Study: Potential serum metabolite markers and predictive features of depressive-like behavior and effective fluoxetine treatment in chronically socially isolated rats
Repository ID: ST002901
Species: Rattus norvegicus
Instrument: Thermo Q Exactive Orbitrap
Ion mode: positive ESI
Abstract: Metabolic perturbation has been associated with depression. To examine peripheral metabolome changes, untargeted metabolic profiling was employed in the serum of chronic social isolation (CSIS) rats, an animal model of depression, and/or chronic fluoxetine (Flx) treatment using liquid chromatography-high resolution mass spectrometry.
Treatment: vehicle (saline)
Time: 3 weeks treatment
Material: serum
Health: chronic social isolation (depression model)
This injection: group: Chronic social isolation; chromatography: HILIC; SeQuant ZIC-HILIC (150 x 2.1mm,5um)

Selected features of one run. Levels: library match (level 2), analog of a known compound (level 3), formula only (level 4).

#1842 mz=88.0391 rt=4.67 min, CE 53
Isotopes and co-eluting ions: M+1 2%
{"x": [71.013, 88.039, 70.065], "intensity": [100, 22, 4], "assignment": ["C3H3O2+", "C3H6NO2+ (precursor)", ""]}
ID: Composition C3H6NO2+; not identified further.

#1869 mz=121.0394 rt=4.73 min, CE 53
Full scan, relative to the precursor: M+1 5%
{"x": [121.040, 93.045, 91.950, 66.034, 73.921], "intensity": [100, 66, 28, 25, 15], "assignment": ["C6H5N2O+ (precursor)", "C5H5N2+", "", "C4H4N+", ""]}
ID: Composition C6H5N2O+; not identified further.

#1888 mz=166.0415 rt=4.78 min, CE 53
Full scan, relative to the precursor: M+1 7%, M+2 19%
{"x": [125.016, 89.039, 90.047, 59.063, 99.000, 63.023, 91.951, 147.155, 143.932], "intensity": [100, 35, 13, 10, 10, 8, 8, 7, 7], "assignment": ["C7H6Cl+", "C7H5+", "C7H6+•", "", "C5H4Cl+", "C5H3+", "", "", ""]}
ID: Composition C9H9ClN+; not identified further. Likely class: Benzene and substituted derivatives.

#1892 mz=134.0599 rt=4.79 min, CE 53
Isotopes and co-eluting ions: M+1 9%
{"x": [80.050, 53.039, 71.993, 89.048, 67.068, 124.006], "intensity": [100, 36, 26, 25, 24, 23], "assignment": ["C5H6N+", "C4H5+", "", "", "", ""]}
ID: Composition C8H8NO+; not identified further.
Candidates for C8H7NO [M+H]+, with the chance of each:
  1,3-dihydropyrrolizin-2-ylidenemethanone, O=C=C1Cc2cccn2C1, p=17%
  O=C1C=C2C=CN=C2CC1 (in silico), p=3%
  other, p=80%

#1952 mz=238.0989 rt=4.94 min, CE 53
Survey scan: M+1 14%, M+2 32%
{"x": [125.016, 238.099, 89.039, 128.062, 115.054, 220.089, 116.062, 129.070, 179.063, 207.058, 99.000, 163.032], "intensity": [100, 24, 11, 11, 8, 8, 8, 7, 7, 6, 5, 4], "assignment": ["C7H6Cl+ chlorobenzyl", "C13H17ClNO+ (precursor)", "C7H5+", "C10H8+•", "C9H7+", "", "", "C10H9+", "", "", "C5H4Cl+", "C10H8Cl+"]}
ID: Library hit: Ketamine; C13H16ClNO; [M+H]+; CNC1(c2ccccc2Cl)CCCCC1=O. (Benzenoids > Benzene and substituted derivatives)

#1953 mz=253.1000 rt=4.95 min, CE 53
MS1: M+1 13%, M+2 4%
{"x": [253.101, 191.064, 120.081, 103.055, 130.066, 132.081, 117.058, 180.048, 105.070, 95.049, 91.055, 179.064, 131.073, 162.038], "intensity": [100, 58, 51, 47, 46, 41, 34, 22, 20, 19, 18, 17, 15, 15], "assignment": ["C12H17N2O2S+ (precursor)", "C10H11N2S+", "C8H10N+", "C8H7+", "C9H8N+", "C9H10N+", "C8H7N+•", "C9H10NOS+", "C8H9+", "C6H7O+", "C7H7+", "C9H11N2S+", "C9H9N+•", "C9H8NS+"]}
ID: Likely formula C12H16N2O2S ([M+H]+, ion C12H17N2O2S+).

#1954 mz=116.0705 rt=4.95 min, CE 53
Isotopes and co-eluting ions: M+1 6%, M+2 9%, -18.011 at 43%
{"x": [72.081, 58.066, 55.055, 59.073, 59.049, 92.895], "intensity": [100, 60, 42, 20, 15, 8], "assignment": ["C4H10N+", "C3H8N+", "C4H7+", "", "C3H7O+", ""]}
ID: Composition C5H10NO2+; not identified further.

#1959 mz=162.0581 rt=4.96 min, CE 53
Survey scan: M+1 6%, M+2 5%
{"x": [58.996, 58.066, 162.056, 116.050, 89.039, 86.990, 51.022, 66.957, 54.008], "intensity": [100, 94, 41, 32, 23, 15, 10, 9, 8], "assignment": ["C2H3S+", "C3H8N+", "", "", "", "C3H3OS+", "C4H3+", "", ""]}
ID: Likely formula C6H11NO2S ([M+H]+, ion C6H12NO2S+). Likely class: Carboxylic acids and derivatives.
Candidates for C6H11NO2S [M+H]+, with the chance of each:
  2-ethyl-1,3-thiazolidine-4-carboxylic acid, CCC1NC(C(=O)O)CS1, p=10%
  CC1(C)NC(C(=O)O)CS1, p=9%
  6-methylthiomorpholine-3-carboxylic acid, CC1CNC(C(=O)O)CS1, p=3%
  other, p=78%

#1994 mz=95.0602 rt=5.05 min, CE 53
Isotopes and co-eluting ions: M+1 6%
{"x": [54.034, 55.042], "intensity": [100, 4], "assignment": ["C3H4N+", ""]}
ID: Composition C5H7N2+; not identified further. May be an in-source fragment.

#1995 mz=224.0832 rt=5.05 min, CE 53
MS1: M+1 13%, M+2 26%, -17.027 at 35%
{"x": [125.016, 207.058, 179.063, 89.039, 224.084, 128.062, 116.063, 129.070, 115.055, 153.070, 72.938, 113.964, 67.055, 204.822], "intensity": [100, 21, 12, 12, 11, 10, 8, 7, 6, 6, 6, 5, 4, 4], "assignment": ["C7H6Cl+", "C12H12ClO+", "C11H12Cl+", "C7H5+", "C12H15ClNO+ (precursor)", "", "", "C10H9+", "C9H7+", "", "", "", "C5H7+", ""]}
ID: Composition C12H15ClNO+; not identified further. Likely class: Benzene and substituted derivatives.

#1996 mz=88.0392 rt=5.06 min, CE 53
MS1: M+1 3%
{"x": [71.013, 88.040, 70.065], "intensity": [100, 24, 11], "assignment": ["C3H3O2+", "C3H6NO2+ (precursor)", ""]}
ID: Composition C3H6NO2+; not identified further.

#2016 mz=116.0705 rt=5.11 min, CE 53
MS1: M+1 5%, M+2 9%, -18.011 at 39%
{"x": [70.065, 71.013, 88.040, 116.071], "intensity": [100, 25, 20, 19], "assignment": ["C4H8N+", "C3H3O2+", "C3H6NO2+", "C5H10NO2+ (precursor)"]}
ID: Likely formula C5H9NO2 ([M+H]+, ion C5H10NO2+). Likely class: Carboxylic acids and derivatives.
Candidates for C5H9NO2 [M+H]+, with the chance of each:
  Proline, O=C(O)C1CCCN1, p=41%
  other, p=59%
